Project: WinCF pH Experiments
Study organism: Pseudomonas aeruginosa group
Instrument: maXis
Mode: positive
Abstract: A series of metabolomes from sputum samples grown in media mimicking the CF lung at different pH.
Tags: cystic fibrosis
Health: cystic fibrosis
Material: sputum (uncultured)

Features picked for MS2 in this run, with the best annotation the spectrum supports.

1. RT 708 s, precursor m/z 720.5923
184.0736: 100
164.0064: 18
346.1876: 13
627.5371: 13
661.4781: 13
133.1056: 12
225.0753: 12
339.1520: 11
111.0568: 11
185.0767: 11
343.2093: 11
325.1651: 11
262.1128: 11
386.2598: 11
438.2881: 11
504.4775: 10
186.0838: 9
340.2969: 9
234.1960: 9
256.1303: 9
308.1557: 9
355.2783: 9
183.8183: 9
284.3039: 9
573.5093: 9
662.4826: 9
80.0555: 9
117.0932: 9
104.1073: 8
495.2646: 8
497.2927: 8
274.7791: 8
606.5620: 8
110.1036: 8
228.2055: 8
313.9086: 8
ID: ether phosphatidylcholine; PC O-32:0; C40H82NO7P; [M+H]+. Only the total of carbons and double bonds is known.
Peak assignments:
- m/z 104.1073 C5H14NO+
- m/z 184.0736 C5H15NO4P+
- m/z 256.1303 C9H23NO5P+

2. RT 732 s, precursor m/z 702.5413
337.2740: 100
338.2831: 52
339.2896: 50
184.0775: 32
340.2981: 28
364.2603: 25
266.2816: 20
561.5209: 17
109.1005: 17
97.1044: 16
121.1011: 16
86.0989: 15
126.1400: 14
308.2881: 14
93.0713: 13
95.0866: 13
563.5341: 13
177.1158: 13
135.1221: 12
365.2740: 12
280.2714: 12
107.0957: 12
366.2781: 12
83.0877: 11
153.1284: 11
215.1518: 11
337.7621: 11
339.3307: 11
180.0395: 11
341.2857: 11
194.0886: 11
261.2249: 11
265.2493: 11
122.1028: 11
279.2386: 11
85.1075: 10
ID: The ion is C39H77NO7P+. Likely class: Glycerophospholipids.
Peak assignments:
- m/z 109.1005 C8H13+
- m/z 121.1011 C9H13+
- m/z 177.1158 C11H15NO+•
- m/z 337.2740 C21H37O3+
- m/z 339.2896 C21H39O3+
- m/z 340.2981 C24H38N+
- m/z 341.2857 C24H37O+
- m/z 364.2603 C18H39NO4P+
- m/z 561.5209 C37H69O3+

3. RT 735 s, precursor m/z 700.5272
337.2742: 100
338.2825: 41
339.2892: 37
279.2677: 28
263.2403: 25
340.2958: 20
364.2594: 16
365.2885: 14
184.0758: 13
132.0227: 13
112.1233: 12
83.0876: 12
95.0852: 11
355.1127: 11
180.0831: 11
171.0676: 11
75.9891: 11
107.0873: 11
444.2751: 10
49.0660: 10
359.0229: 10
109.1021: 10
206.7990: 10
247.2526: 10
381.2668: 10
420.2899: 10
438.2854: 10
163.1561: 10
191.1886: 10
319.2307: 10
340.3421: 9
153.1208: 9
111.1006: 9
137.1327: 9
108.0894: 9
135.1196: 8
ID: The ion is C39H75NO7P+.
Peak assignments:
- m/z 95.0852 C7H11+
- m/z 109.1021 C8H13+
- m/z 137.1327 C10H17+
- m/z 171.0676 C11H9NO+•
- m/z 184.0758 C12H10NO+
- m/z 279.2677 C19H35O+
- m/z 337.2742 C21H37O3+
- m/z 339.2892 C21H39O3+
- m/z 364.2594 C18H39NO4P+

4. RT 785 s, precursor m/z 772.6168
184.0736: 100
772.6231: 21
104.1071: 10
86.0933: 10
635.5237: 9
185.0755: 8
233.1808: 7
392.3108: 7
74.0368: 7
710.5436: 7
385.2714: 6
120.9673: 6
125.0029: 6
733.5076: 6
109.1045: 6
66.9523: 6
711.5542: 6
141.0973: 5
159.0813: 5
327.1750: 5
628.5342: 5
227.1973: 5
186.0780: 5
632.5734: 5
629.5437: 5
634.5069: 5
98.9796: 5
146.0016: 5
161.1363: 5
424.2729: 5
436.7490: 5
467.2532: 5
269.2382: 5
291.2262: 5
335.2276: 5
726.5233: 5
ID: Lipid: PC O-36:2 (C44H86NO7P, [M+H]+).
Peak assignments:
- m/z 104.1071 C5H14NO+
- m/z 120.9673 C2H2O4P+
- m/z 159.0813 C11H11O+
- m/z 184.0736 C5H15NO4P+
- m/z 632.5734 C37H79NO4P+
- m/z 710.5436 C41H77NO6P+ (loss of C3H10O)
- m/z 772.6231 C44H87NO7P+ precursor

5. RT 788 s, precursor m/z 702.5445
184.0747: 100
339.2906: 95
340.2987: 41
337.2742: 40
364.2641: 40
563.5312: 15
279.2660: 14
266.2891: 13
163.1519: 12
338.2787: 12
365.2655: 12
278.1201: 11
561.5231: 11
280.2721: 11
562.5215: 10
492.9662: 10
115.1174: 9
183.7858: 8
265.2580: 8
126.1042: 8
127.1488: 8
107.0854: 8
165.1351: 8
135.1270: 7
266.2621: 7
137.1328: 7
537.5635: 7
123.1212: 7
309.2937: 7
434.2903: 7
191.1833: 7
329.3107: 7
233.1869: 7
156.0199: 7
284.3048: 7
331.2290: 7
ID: The ion is C39H77NO7P+. Likely class: Glycerophospholipids.
Peak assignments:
- m/z 107.0854 C8H11+
- m/z 127.1488 C9H19+
- m/z 137.1328 C10H17+
- m/z 184.0747 C12H10NO+
- m/z 337.2742 C21H37O3+
- m/z 339.2906 C21H39O3+
- m/z 340.2987 C24H38N+
- m/z 364.2641 C25H34NO+
- m/z 561.5231 C37H69O3+
- m/z 562.5215 C36H68NO3+
